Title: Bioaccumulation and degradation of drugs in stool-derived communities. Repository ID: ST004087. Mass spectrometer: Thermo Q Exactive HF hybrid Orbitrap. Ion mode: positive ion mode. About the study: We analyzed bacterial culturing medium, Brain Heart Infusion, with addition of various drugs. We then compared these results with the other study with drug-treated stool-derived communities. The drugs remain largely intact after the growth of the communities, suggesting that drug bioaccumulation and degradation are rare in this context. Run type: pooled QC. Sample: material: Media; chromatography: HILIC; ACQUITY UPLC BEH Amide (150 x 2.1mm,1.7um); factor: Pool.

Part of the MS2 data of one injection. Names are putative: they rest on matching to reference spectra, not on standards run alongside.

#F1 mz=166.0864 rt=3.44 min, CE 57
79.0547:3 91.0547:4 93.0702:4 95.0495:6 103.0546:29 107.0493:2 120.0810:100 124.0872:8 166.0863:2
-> C9H11NO2, seen as [M+H]+. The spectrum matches Phenylalanine, c1(CC(N)C(=O)O)ccccc1 (MSI level 2).
Fragment ions: 79.0547 C6H7+ (piece *c1ccccc1); 91.0547 C7H7+ benzyl/tropylium; 93.0702 C7H9+ (piece *Cc1ccccc1); 95.0495 C6H7O+; 103.0546 C8H7+; 107.0493 C7H7O+; 120.0810 C8H10N+ phenylalanine immonium; 166.0863 precursor

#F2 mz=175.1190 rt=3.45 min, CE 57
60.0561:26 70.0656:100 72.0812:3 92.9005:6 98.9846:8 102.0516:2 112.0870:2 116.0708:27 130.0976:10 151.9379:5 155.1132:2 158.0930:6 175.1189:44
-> Arginine, C6H14N4O2, [M+H]+, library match (level 2). SMILES N=C(N)NCCCC(N)C(=O)O A positional isomer or stereoisomer could give the same spectrum.
Fragment ions: 70.0656 C4H8N+; 72.0812 C4H10N+; 112.0870 C5H10N3+; 116.0708 C5H10NO2+ (piece *CCCC(N)C(=O)O); 130.0976 C5H12N3O+; 158.0930 C6H12N3O2+; 175.1189 precursor

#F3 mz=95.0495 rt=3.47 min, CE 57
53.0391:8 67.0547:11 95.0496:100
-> Ion formula C6H7O+; adduct and structure open. May be an in-source fragment.
Fragment ions: 53.0391 C4H5+; 67.0547 C5H7+; 95.0496 precursor

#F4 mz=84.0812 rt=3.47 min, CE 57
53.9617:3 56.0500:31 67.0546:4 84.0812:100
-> Ion formula C5H10N+; adduct and structure open.
Fragment ions: 56.0500 C3H6N+; 67.0546 C5H7+; 84.0812 precursor
Possible structures for C5H9N [M+H]+ (probability): 26% 2-Methylbutyronitrile, CCC(C)C#N; 4% 2-ethylidenecyclopropan-1-amine, CC=C1CC1N; 70% something else

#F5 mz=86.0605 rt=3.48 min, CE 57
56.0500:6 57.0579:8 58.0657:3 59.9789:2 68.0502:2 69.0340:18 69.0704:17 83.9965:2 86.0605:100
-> C4H8NO+; most likely C4H7NO as [M+H]+. No structure assigned.
Fragment ions: 56.0500 C3H6N+; 58.0657 C3H8N+; 68.0502 C4H6N+; 69.0340 C4H5O+; 86.0605 precursor
Possible structures (probability): 12% 2-Pyrrolidinone, OC1=NCCC1 as [M+H]+; 4% gamma-Aminobutyric acid, NCCCC(=O)O as [M+H-H2O]+; 84% something else

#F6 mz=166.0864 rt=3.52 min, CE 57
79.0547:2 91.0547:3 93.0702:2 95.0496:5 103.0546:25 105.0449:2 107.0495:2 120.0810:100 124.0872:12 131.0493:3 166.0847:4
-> Neutral formula C9H11NO2 ([M+H]+); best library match Phenylalanine, SMILES NC(Cc1ccccc1)C(=O)O. Stereochemistry is not determined.
Fragment ions: 79.0547 C6H7+; 91.0547 C7H7+; 93.0702 C7H9+; 103.0546 C8H7+; 107.0495 C7H7O+; 120.0810 C8H10N+; 131.0493 C9H7O+; 166.0847 precursor

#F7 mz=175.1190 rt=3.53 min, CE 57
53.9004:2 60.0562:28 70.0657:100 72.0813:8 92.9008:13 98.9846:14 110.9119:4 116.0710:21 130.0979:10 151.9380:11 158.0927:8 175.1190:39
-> C6H14N4O2, seen as [M+H]+. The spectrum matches Arginine, N=C(N)NCCCC(N)C(=O)O (MSI level 2).
Fragment ions: 70.0657 C4H8N+; 72.0813 C4H10N+; 116.0710 C5H10NO2+ (piece *CCCC(N)C(=O)O); 130.0979 C5H12N3O+; 158.0927 C6H12N3O2+; 175.1190 precursor

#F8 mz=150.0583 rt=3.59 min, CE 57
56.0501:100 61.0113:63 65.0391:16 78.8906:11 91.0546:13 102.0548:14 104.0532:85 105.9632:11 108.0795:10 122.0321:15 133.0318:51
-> Level 2: Methionine | C5H11NO2S | [M+H]+ | CSCCC(N)C(=O)O.
Fragment ions: 56.0501 C3H6N+; 61.0113 C2H5S+; 102.0548 C4H8NO2+; 104.0532 C4H10NS+; 133.0318 C5H9O2S+

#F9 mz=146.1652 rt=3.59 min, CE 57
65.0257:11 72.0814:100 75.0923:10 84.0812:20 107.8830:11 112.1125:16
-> Best structure, with high confidence: spermidine, NCCCCNCCCN (C7H19N3, [M+H]+). Class: Organonitrogen compounds.
Fragment ions: 72.0814 C4H10N+ (piece *CCCCN); 75.0923 C3H11N2+
Possible structures for C7H19N3 [M+H]+ (probability): 93% spermidine, NCCCCNCCCN; 7% something else

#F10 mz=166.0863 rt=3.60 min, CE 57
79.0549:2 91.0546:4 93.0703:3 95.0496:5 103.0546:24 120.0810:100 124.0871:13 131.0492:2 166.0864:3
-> [M+H]+, C9H11NO2, NC(Cc1ccccc1)C(=O)O, Phenylalanine [level 2].
Fragment ions: 79.0549 C6H7+; 91.0546 C7H7+; 93.0703 C7H9+; 95.0496 C6H7O+; 103.0546 C8H7+; 120.0810 C8H10N+; 166.0864 precursor

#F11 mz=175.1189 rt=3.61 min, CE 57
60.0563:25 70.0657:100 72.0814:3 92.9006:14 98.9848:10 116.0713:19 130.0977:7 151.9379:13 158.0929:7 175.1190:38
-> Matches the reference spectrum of Arginine. Formula C6H14N4O2, ion [M+H]+, structure N=C(N)NCCCC(N)C(=O)O.
Fragment ions: 70.0657 C4H8N+; 72.0814 C4H10N+; 116.0713 C5H10NO2+ (piece *CCCC(N)C(=O)O); 130.0977 C5H12N3O+; 158.0929 C6H12N3O2+; 175.1190 precursor

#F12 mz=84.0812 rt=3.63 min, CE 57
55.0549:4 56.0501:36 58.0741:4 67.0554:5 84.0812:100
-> Ion formula C5H10N+; adduct and structure open.
Fragment ions: 55.0549 C4H7+; 56.0501 C3H6N+; 67.0554 C5H7+; 84.0812 precursor
Possible structures (probability): 16% Prolinol, OCC1CCCN1 as [M+H-H2O]+; 10% piperidin-3-ol, OC1CCCNC1 as [M+H-H2O]+; 5% Tetrahydropyridine, C1=CNCCC1 as [M+H]+; 69% something else

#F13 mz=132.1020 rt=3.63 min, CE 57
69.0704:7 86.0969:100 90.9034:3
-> C6H14NO2+; most likely C6H13NO2 as [M+H]+. No structure assigned.
Fragment ions: 69.0704 C5H9+; 86.0969 C5H12N+
Possible structures for C6H13NO2 [M+H]+ (probability): 13% Leucine, CC(C)CC(N)C(=O)O; 8% Isoleucine, CCC(C)C(N)C(=O)O; 79% something else

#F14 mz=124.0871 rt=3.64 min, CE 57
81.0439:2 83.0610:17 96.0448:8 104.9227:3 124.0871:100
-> Ion formula C6H10N3+; adduct and structure open.
Fragment ions: 83.0610 C4H7N2+; 124.0871 precursor

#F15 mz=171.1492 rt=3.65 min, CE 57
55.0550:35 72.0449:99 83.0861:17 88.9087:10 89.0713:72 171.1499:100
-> C9H19N2O+; most likely C9H18N2O as [M+H]+. No structure assigned.
Fragment ions: 55.0550 C4H7+; 72.0449 C3H6NO+; 83.0861 C6H11+; 89.0713 C3H9N2O+; 171.1499 precursor
Possible structures for C9H18N2O [M+H]+ (probability): 44% 3-Cyclohexyl-1,1-dimethylurea, CN(C)C(=O)NC1CCCCC1; 56% something else

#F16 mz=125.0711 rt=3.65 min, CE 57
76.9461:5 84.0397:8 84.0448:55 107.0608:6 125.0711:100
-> Ion formula C6H9N2O+; adduct and structure open.
Fragment ions: 84.0448 C4H6NO+; 107.0608 C6H7N2+; 125.0711 precursor

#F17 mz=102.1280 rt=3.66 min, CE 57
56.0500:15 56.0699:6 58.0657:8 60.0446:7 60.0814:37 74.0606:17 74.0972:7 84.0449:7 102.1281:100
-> Ion formula C6H16N+; adduct and structure open.
Fragment ions: 58.0657 C3H8N+; 60.0814 C3H10N+; 74.0972 C4H12N+; 102.1281 precursor

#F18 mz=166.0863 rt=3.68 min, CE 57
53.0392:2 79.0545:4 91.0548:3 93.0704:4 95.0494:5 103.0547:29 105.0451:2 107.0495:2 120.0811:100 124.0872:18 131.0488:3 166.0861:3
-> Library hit: Phenylalanine; C9H11NO2; [M+H]+; NC(Cc1ccccc1)C(=O)O. No standard was run, so an isomer is possible.
Fragment ions: 53.0392 C4H5+; 79.0545 C6H7+; 91.0548 C7H7+; 93.0704 C7H9+; 95.0494 C6H7O+; 103.0547 C8H7+; 107.0495 C7H7O+; 120.0811 C8H10N+; 166.0861 precursor

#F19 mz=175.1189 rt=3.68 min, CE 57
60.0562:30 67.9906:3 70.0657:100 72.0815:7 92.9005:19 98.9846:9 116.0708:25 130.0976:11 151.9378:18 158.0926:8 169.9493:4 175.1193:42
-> [M+H]+ of Arginine (C6H14N4O2); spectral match. N=C(N)NCCCC(N)C(=O)O.
Fragment ions: 70.0657 C4H8N+; 72.0815 C4H10N+; 116.0708 C5H10NO2+ (piece *CCCC(N)C(=O)O); 130.0976 C5H12N3O+; 158.0926 C6H12N3O2+; 175.1193 precursor

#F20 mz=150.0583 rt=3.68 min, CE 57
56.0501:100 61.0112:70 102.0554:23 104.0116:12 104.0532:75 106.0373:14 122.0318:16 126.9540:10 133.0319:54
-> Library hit: Methionine; C5H11NO2S; [M+H]+; CSCCC(N)C(=O)O.
Fragment ions: 56.0501 C3H6N+; 61.0112 C2H5S+; 102.0554 C4H8NO2+; 104.0532 C4H10NS+; 133.0319 C5H9O2S+

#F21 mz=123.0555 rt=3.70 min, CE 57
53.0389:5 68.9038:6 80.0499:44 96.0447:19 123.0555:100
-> C6H7N2O+; most likely C6H6N2O as [M+H]+. No structure assigned.
Fragment ions: 53.0389 C4H5+; 80.0499 C5H6N+; 96.0447 C5H6NO+; 123.0555 precursor
Possible structures for C6H6N2O [M+H]+ (probability): 44% Nicotinamide, NC(=O)c1cccnc1; 19% Isonicotinamide, NC(=O)c1ccncc1; 37% something else

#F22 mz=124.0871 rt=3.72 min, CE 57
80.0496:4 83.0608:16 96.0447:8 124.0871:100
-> Ion formula C6H10N3+; adduct and structure open.
Fragment ions: 80.0496 C5H6N+; 83.0608 C4H7N2+; 124.0871 precursor

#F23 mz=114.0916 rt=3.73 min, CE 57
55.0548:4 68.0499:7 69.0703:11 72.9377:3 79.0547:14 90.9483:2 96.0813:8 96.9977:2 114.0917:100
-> Ion formula C6H12NO+; adduct and structure open.
Fragment ions: 55.0548 C4H7+; 68.0499 C4H6N+; 69.0703 C5H9+; 79.0547 C6H7+; 96.0813 C6H10N+; 114.0917 precursor

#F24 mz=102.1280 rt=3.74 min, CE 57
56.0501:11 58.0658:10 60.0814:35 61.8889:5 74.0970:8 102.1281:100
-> Ion formula C6H16N+; adduct and structure open.
Fragment ions: 58.0658 C3H8N+; 60.0814 C3H10N+; 74.0970 C4H12N+; 102.1281 precursor

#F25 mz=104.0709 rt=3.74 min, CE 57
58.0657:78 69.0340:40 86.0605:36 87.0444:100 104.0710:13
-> C4H10NO2+; most likely C4H9NO2 as [M+H]+. No structure assigned.
Fragment ions: 58.0657 C3H8N+; 69.0340 C4H5O+; 86.0605 C4H8NO+; 87.0444 C4H7O2+; 104.0710 precursor
Possible structures for C4H9NO2 [M+H]+ (probability): 39% gamma-Aminobutyric acid, NCCCC(=O)O; 61% something else

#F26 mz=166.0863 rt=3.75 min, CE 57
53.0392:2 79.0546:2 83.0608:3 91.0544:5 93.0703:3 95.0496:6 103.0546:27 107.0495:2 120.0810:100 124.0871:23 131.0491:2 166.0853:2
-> Putatively Phenylalanine (C9H11NO2, [M+H]+): NC(Cc1ccccc1)C(=O)O.
Fragment ions: 53.0392 C4H5+; 79.0546 C6H7+; 91.0544 C7H7+; 93.0703 C7H9+; 95.0496 C6H7O+; 103.0546 C8H7+; 107.0495 C7H7O+; 120.0810 C8H10N+; 166.0853 precursor

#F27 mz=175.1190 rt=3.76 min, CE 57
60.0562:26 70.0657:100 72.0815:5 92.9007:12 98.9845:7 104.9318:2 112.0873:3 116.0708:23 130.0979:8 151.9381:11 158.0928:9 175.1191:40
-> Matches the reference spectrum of Arginine. Formula C6H14N4O2, ion [M+H]+, structure C(CNC(=N)N)CC(N)C(=O)O.
Fragment ions: 70.0657 C4H8N+; 72.0815 C4H10N+; 112.0873 C5H10N3+; 116.0708 C5H10NO2+ (piece *CCCC(N)C(=O)O); 130.0979 C5H12N3O+; 158.0928 C6H12N3O2+; 175.1191 precursor

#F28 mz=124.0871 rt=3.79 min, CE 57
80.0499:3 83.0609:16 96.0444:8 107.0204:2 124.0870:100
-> Ion formula C6H10N3+; adduct and structure open.
Fragment ions: 80.0499 C5H6N+; 83.0609 C4H7N2+; 124.0870 precursor
